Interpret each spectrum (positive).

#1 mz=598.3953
strong (>30%): 199.133 [C11H19O3+] 383.241 [C21H35O6+] 598.391 [C32H56NO9+ (precursor)] 581.380 167.109
medium (5-30%): 185.119 [C10H17O3+] 365.240 181.121 [C11H17O2+] 581.333 111.082 [C7H11O+] 300.232 [C20H30NO+] 107.089 83.049 [C5H7O+] 163.108
Annotation: The ion is C32H56NO9+. Class: Macrolides and analogues. Observed at 7.9 min.

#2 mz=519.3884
strong (>30%): 501.375 [C28H53O7+ (H2O lost)] 409.333 [C25H45O4+] 427.340 [C25H47O5+ (C3H8O3 lost)] 353.302 [C22H41O3+]
medium (5-30%): 483.364 [C28H51O6+ (2 H2O lost)] 254.242 95.086 [C7H11+] 219.212 [C16H27+] 335.288 266.242 317.281 81.071 [C6H9+] 107.085 [C8H11+] 125.097 [C8H13O+]
Annotation: Ion C28H55O8+, likely [M+H]+ of C28H54O8; structure open. Class: Glycerolipids. Observed at 8.1 min.
Chance of each structure for C28H54O8 [M+H]+: O=C(CCCCCCCCCCCCCCCCCCCCC(=O)OCC(O)CO)OCC(O)CO (in silico) 0.10 | CC(C)CCCCCCCCCCCCCCCC(CC(=O)OCC(O)CO)C(=O)OCC(O)CO 0.03 | none of these 0.87

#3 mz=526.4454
strong (>30%): 311.258 [C19H35O3+] 491.412 [C31H55O4+ (H2O + NH3 lost)] 283.231 255.194 [C15H27O3+] 526.440 [C31H60NO5+ (precursor)] 508.471
medium (5-30%): 80.052 121.102 [C9H13+] 81.070 [C6H9+] 69.074 85.099 163.147 [C12H19+] 429.432 [C27H57O3+ (C4H3NO2 lost)] 97.103
Annotation: The ion is C31H60NO5+. Class: Glycerolipids. Observed at 10.2 min.

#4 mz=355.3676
strong (>30%): 338.339 [C22H44NO+ (NH3 lost)] 321.312
medium (5-30%): 303.300 69.071 [C5H9+] 83.086 [C6H11+] 135.117 [C10H15+] 97.101 [C7H13+] 95.086 [C7H11+] 111.117 [C8H15+] 149.133 [C11H17+] 81.071 [C6H9+] 93.070 [C7H9+] 107.087 121.101 [C9H13+]
Annotation: Tentative composition C22H47N2O+. Observed at 9.8 min.

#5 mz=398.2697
strong (>30%): 398.268 [C25H36NO3+ (precursor)] 200.070 [C12H10NO2+] 380.256 [C25H34NO2+ (H2O lost)]
medium (5-30%): 214.086 [C13H12NO2+]
weak (<5%): 289.250 188.072 228.103 240.100 91.054 146.059 242.117 132.082
Annotation: The ion is C25H36NO3+. Observed at 8.7 min.

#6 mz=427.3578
strong (>30%): 427.358 [C29H47O2+ (precursor)] 409.347 [C29H45O+ (H2O lost)]
medium (5-30%): 83.086 [C6H11+] 271.207 [C19H27O+] 119.085 [C9H11+] 269.193 135.079 173.097 [C12H13O+] 69.073 95.085 [C7H11+] 131.082 147.119 109.101 [C8H13+] 297.227
Annotation: The ion is C29H47O2+. Class: Steroids and steroid derivatives. Observed at 9.5 min.

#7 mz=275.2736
strong (>30%): 275.273 [C20H35+ (precursor)] 121.101 [C9H13+] 149.132 [C11H17+] 163.146 135.117 [C10H15+] 95.087 81.070 [C6H9+] 79.054 [C6H7+] 93.071 [C7H9+] 107.086 [C8H11+] 67.055 [C5H7+]
medium (5-30%): 69.069 [C5H9+] 109.104 105.070 [C8H9+]
Annotation: The ion is C20H35+. Observed at 9.4 min.

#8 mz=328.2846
strong (>30%): 147.117 [C11H15+] 261.220 [C18H29O+ (CH9NO2 lost)] 311.256 [C19H35O3+ (NH3 lost)] 279.237 99.081 [C6H11O+] 98.984 163.110 [C11H15O+] 91.056 71.084 73.029 [C3H5O2+] 243.209 [C18H27+ (CH11NO3 lost)]
medium (5-30%): 107.089 81.068 141.090 [C8H13O2+]
Annotation: The ion is C19H38NO3+. Observed at 8.1 min.

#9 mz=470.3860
strong (>30%): 255.195 [C15H27O3+] 435.348 [C27H47O4+ (H2O + NH3 lost)]
medium (5-30%): 80.049 [C5H6N+] 121.101 [C9H13+] 93.069 [C7H9+] 133.100 [C10H13+] 83.087 [C6H11+] 163.151 81.071 [C6H9+] 97.102 [C7H13+] 181.165 111.080 [C7H11O+] 95.087 [C7H11+]
weak (<5%): 283.220
Annotation: diacylglycerol; DG 12:1_12:1; C27H48O5; [M+NH4]+. Double-bond positions are not determined. Observed at 9.5 min.

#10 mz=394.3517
strong (>30%): 195.122 [C8H19O5+] 89.060 133.086
medium (5-30%): 45.036 177.111 114.091 107.071 [C4H11O3+] 115.097
weak (<5%): 377.327 [C21H45O5+ (NH3 lost)] 263.240 151.099 349.312 348.244 85.098
Annotation: Ion C21H48NO5+, likely [M+NH4]+ of C21H44O5; structure open. Class: Organooxygen compounds. Observed at 8.4 min.
Chance of each structure for C21H44O5 [M+NH4]+: 2-[2-[2-(2-tridecoxyethoxy)ethoxy]ethoxy]ethanol, CCCCCCCCCCCCCOCCOCCOCCOCCO 0.13 | 2-[2-[2-(2-tridecan-7-yloxyethoxy)ethoxy]ethoxy]ethanol, CCCCCCC(CCCCCC)OCCOCCOCCOCCO 0.06 | CCCCCCCCCCCC(C)OCCOCCOCCOCCO (in silico) 0.04 | none of these 0.77

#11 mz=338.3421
strong (>30%): 69.071 [C5H9+] 83.086 [C6H11+] 338.340 [C22H44NO+ (precursor)] 97.101 [C7H13+] 95.085 [C7H11+] 81.070 [C6H9+] 321.314 [C22H41O+ (NH3 lost)] 303.303 [C22H39+ (H2O + NH3 lost)] 93.070 [C7H9+] 121.100 [C9H13+] 135.116 [C10H15+] 107.085 [C8H11+] 109.101 [C8H13+] 57.071 [C4H9+]
Annotation: The ion is C22H44NO+. Class: Fatty Acyls. Observed at 9.8 min.

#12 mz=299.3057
strong (>30%): 282.279 [C18H36NO+ (NH3 lost)] 83.087 [C6H11+] 69.070 [C5H9+] 265.254
medium (5-30%): 247.244 81.071 [C6H9+] 97.101 [C7H13+] 93.070 [C7H9+] 95.086 [C7H11+] 55.056 135.116 [C10H15+] 107.085 [C8H11+] 57.072 109.102 [C8H13+]
Annotation: Ion C18H39N2O+, likely [M+H]+ of C18H38N2O; structure open. Class: Fatty Acyls. Observed at 8.8 min.

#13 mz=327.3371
strong (>30%): 310.310 [C20H40NO+ (NH3 lost)] 293.285
medium (5-30%): 275.272 69.072 83.087 [C6H11+] 97.101 [C7H13+] 55.056 95.085 [C7H11+] 100.075 [C5H10NO+] 57.072 93.071 [C7H9+] 107.086 [C8H11+] 111.080 [C7H11O+] 109.102 [C8H13+]
Annotation: Ion C20H43N2O+, likely [M+H]+ of C20H42N2O; structure open. Observed at 9.3 min.

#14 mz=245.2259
strong (>30%): 245.226 [C18H29+ (precursor)] 91.056 [C7H7+] 105.071 [C8H9+] 79.056 95.086 [C7H11+] 147.117 [C11H15+ (C7H14 lost)] 133.101 [C10H13+] 119.086 [C9H11+] 81.071 [C6H9+] 175.149 [C13H19+ (C5H10 lost)] 107.086 [C8H11+] 67.056 161.133 [C12H17+ (C6H12 lost)] 121.101 [C9H13+]
Annotation: The ion is C18H29+. Observed at 8.4 min.

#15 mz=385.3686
strong (>30%): 331.333 [C24H43+ (3 H2O lost)] 69.072 81.072 349.346 [C24H45O+ (2 H2O lost)] 121.101 [C9H13+] 95.087 [C7H11+] 125.094 135.118 [C10H15+] 71.088 139.112 [C9H15O+] 93.072 83.087 [C6H11+] 57.073 97.101 [C7H13+]
Annotation: Ion C24H49O3+, likely [M+H]+ of C24H48O3; structure open. Class: Fatty Acyls. Observed at 9.5 min.
Chance of each structure for C24H48O3 [M+H]+: 24-hydroxytetracosanoate, O=C(O)CCCCCCCCCCCCCCCCCCCCCCCO 0.28 | 15-hydroxytetracosanoic acid, CCCCCCCCCC(O)CCCCCCCCCCCCCC(=O)O 0.03 | none of these 0.69

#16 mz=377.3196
strong (>30%): 377.320 [C28H41+ (precursor)] 69.071 [C5H9+] 251.179 [C19H23+]
medium (5-30%): 252.186 81.070 [C6H9+] 183.114 253.196 [C19H25+] 293.223 237.164 [C18H21+] 83.086 [C6H11+] 211.150 [C16H19+] 159.122 157.102 [C12H13+] 195.115 [C15H15+]
Annotation: Tentative composition C28H41+. Observed at 10.2 min.

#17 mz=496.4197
strong (>30%): 283.175 [C12H27O7+] 89.061 133.089
medium (5-30%): 177.113 479.407 195.127 45.037
weak (<5%): 461.316 105.073 86.099
Annotation: The ion is C26H58NO7+. Class: Organooxygen compounds. Observed at 8.6 min.

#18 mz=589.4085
strong (>30%): 409.349 [C29H45O+] 177.055 [C10H9O3+] 589.411 [C35H57O7+ (precursor)]
medium (5-30%): 427.354 [C29H47O2+] 145.028 [C9H5O2+]
weak (<5%): 282.279
Annotation: The ion is C35H57O7+. This ion alone may not settle the call. Observed at 9.1 min.

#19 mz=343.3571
strong (>30%): 97.102 [C7H13+] 83.086 [C6H11+] 69.072 111.118 [C8H15+] 55.059
medium (5-30%): 85.102 [C6H13+] 71.086 [C5H11+] 43.060 95.083 57.075 284.291
weak (<5%): 125.132 [C9H17+] 80.050
Annotation: Ion C22H47O2+, likely [M+H]+ of C22H46O2; structure open. Class: Fatty Acyls. Observed at 9.2 min.
Chance of each structure for C22H46O2 [M+H]+: 1,22-Docosanediol, OCCCCCCCCCCCCCCCCCCCCCCO 0.06 | docosane-1,13-diol, CCCCCCCCCC(O)CCCCCCCCCCCCO 0.05 | CC(O)CCCCCCCCCCCCCCCCCCCCO (in silico) 0.03 | CCCCCCCCCCC(O)CCCCCCCCCCCO (in silico) 0.03 | none of these 0.83

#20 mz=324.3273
strong (>30%): 324.327 [C21H42NO+ (precursor)] 69.070 [C5H9+]
medium (5-30%): 83.086 [C6H11+] 289.287 [C21H37+ (H2O + NH3 lost)] 93.071 [C7H9+] 121.101 [C9H13+] 97.101 [C7H13+] 109.101 [C8H13+] 81.070 [C6H9+] 135.117 [C10H15+] 307.313 149.134 111.081 [C7H11O+] 55.058
Annotation: The ion is C21H42NO+. Class: Fatty Acyls. Observed at 9.6 min.

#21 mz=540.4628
strong (>30%): 223.206 [C15H27O+] 269.211 [C16H29O3+] 251.200 [C16H27O2+] 505.424 [C32H57O4+ (H2O + NH3 lost)] 523.435 [C32H59O5+ (NH3 lost)] 127.112 [C8H15O+]
medium (5-30%): 237.221 [C16H29O+] 233.189 [C16H25O+] 155.143 [C10H19O+] 121.102 [C9H13+] 487.410 [C32H55O3+ (2 H2O + NH3 lost)] 469.402 [C32H53O2+ (H9NO3 lost)] 169.122 [C10H17O2+] 109.102 [C8H13+]
Annotation: Ion C32H62NO5+, likely [M+NH4]+ of C32H58O5; structure open. Observed at 10.0 min.

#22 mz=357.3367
strong (>30%): 135.117 [C10H15+] 321.315 [C22H41O+ (2 H2O lost)] 149.135 121.102 [C9H13+] 69.071 [C5H9+] 97.101 [C7H13+] 83.086 [C6H11+] 95.086 [C7H11+] 107.084 [C8H11+] 71.087 [C5H11+] 81.070 [C6H9+] 303.305 [C22H39+ (3 H2O lost)] 57.073 109.101 [C8H13+]
Annotation: Ion C22H45O3+, likely [M+H]+ of C22H44O3; structure open. Class: Fatty Acyls. Observed at 9.0 min.
Chance of each structure for C22H44O3 [M+H]+: 22-hydroxydocosanoate, O=C(O)CCCCCCCCCCCCCCCCCCCCCO 0.35 | 9-hydroxydocosanoic acid, CCCCCCCCCCCCCC(O)CCCCCCCC(=O)O 0.07 | none of these 0.58

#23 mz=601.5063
strong (>30%): 282.280 [C18H36NO+] 247.243 [C18H31+] 265.255 320.233 [C18H35KNO+]
medium (5-30%): 240.267 [C16H34N+] 97.102 [C7H13+] 83.087 [C6H11+] 329.267 149.133 [C11H17+] 135.118 [C10H15+] 111.081 [C7H11O+] 69.072 95.086 [C7H11+] 121.103 [C9H13+]
Annotation: The ion is C36H70KN2O2+. This ion alone may not settle the call. Observed at 8.8 min.

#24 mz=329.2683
strong (>30%): 311.259 [C19H35O3+ (H2O lost)] 121.102 [C9H13+] 219.212 [C16H27+] 81.071 [C6H9+] 237.223 [C16H29O+ (C3H8O3 lost)] 95.087 [C7H11+] 98.984 83.086 [C6H11+] 135.118 [C10H15+] 69.072 107.086 [C8H11+] 93.071 [C7H9+] 79.056 [C6H7+] 67.056
Annotation: Ion C19H37O4+, likely [M+H]+ of C19H36O4; structure open. Class: Glycerolipids. Observed at 8.2 min.

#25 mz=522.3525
strong (>30%): 522.358 [C26H53NO7P+ (precursor)] 184.073 [C5H15NO4P+]
medium (5-30%): 104.109 504.344 [C26H51NO6P+ (H2O lost)] 113.025 [C5H5O3+] 242.244 504.367 243.252 125.000 [C2H6O4P+] 167.074
weak (<5%): 469.337 86.097 [C5H12N+] 161.133 [C12H17+] 81.076
Annotation: The ion is C26H53NO7P+. Class: Glycerophospholipids. Observed at 8.3 min.

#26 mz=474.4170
strong (>30%): 257.214 439.368
medium (5-30%): 183.171 201.187 [C12H25O2+] 183.162 395.357 67.055 [C5H7+] 109.108 107.049 [C7H7O+]
weak (<5%): 95.088 97.102
Annotation: The ion is C27H56NO5+. Class: Glycerolipids. Observed at 10.1 min.

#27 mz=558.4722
strong (>30%): 540.463 [C32H62NO5+ (H2O lost)] 522.451 [C32H60NO4+ (2 H2O lost)] 523.439 [C32H59O5+ (H2O + NH3 lost)]
medium (5-30%): 540.436 265.254 [C18H33O+] 522.432 504.457 217.193 [C16H25+] 264.269 [C18H34N+] 284.266 300.293 93.067 523.405 121.103 [C9H13+]
Annotation: Tentative composition C32H64NO6+. Observed at 9.0 min.

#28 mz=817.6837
strong (>30%): 409.347 [C29H45O+]
medium (5-30%): 83.087 [C6H11+] 817.685 [C58H89O2+ (precursor)] 325.255 [C23H33O+] 121.066 [C8H9O+]
weak (<5%): 269.195 409.211 311.235 147.081 97.103 782.590 217.162 287.276 139.150
Annotation: The ion is C58H89O2+. Class: Steroids and steroid derivatives. Observed at 10.2 min.

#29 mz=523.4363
strong (>30%): 223.208 [C15H27O+] 269.211 [C16H29O3+] 251.200 [C16H27O2+] 127.113 [C8H15O+]
medium (5-30%): 219.209 [C16H27+] 155.143 [C10H19O+] 57.072 469.403 [C32H53O2+ (3 H2O lost)] 81.071 [C6H9+] 487.415 [C32H55O3+ (2 H2O lost)] 233.188 [C16H25O+] 205.198 135.116 [C10H15+] 237.220 [C16H29O+]
Annotation: Tentative composition C32H59O5+. Observed at 10.0 min.

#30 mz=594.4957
strong (>30%): 282.279 [C18H36NO+] 379.396 247.243 [C18H31+] 415.413 [C26H55O3+]
medium (5-30%): 265.255 97.102 [C7H13+] 83.086 [C6H11+] 95.086 [C7H11+] 361.385 135.116 [C10H15+] 149.132 [C11H17+] 69.072 81.071 [C6H9+] 121.101 [C9H13+]
Annotation: The ion is C32H68NO8+. Observed at 8.9 min.

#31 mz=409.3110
strong (>30%): 409.311 [C28H41O2+ (precursor)]
medium (5-30%): 267.174 [C19H23O+] 321.222 [C23H29O+ (C5H12O lost)] 213.127 [C15H17O+] 195.117 [C15H15+] 391.298 [C28H39O+ (H2O lost)] 295.206 [C21H27O+] 309.220 [C22H29O+] 223.149 [C17H19+]
weak (<5%): 185.133 [C14H17+] 249.164 [C19H21+] 71.087 [C5H11+] 251.178 [C19H23+] 253.160 [C18H21O+]
Annotation: The ion is C28H41O2+. Observed at 7.9 min.

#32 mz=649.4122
strong (>30%): 437.340 [C30H45O2+] 177.055 [C10H9O3+] 649.411 [C40H57O7+ (precursor)] 195.066 [C10H11O4+] 203.180 [C15H23+]
medium (5-30%): 411.321 228.234 391.333 [C29H43+] 145.028 [C9H5O2+] 261.181 247.170 [C16H23O2+] 177.167 189.166 409.346 [C29H45O+]
Annotation: Ion C40H57O7+, likely [M+H]+ of C40H56O7; structure open. Class: Prenol lipids. Observed at 8.0 min.

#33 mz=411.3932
strong (>30%): 102.092 [C5H12NO+]
medium (5-30%): 83.084 [C6H11+] 107.084 [C8H11+] 163.145 [C7H19N2O2+] 93.070 [C7H9+] 109.101 [C8H13+] 102.128 [C6H16N+] 84.093 95.085 [C7H11+] 147.118 [C11H15+] 123.114 275.268 [C15H35N2O2+] 67.055 [C5H7+] 81.072
Annotation: The ion is C25H51N2O2+. Observed at 9.4 min.

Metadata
Source given for the study: unidentified soil organisms
Mass spectrometer: TripleTOF 5600
Method: positive mode, TripleTOF 5600
Material: soil
Project: Nitrogen deposition soil samples
Tags: untargeted soil metabolomics
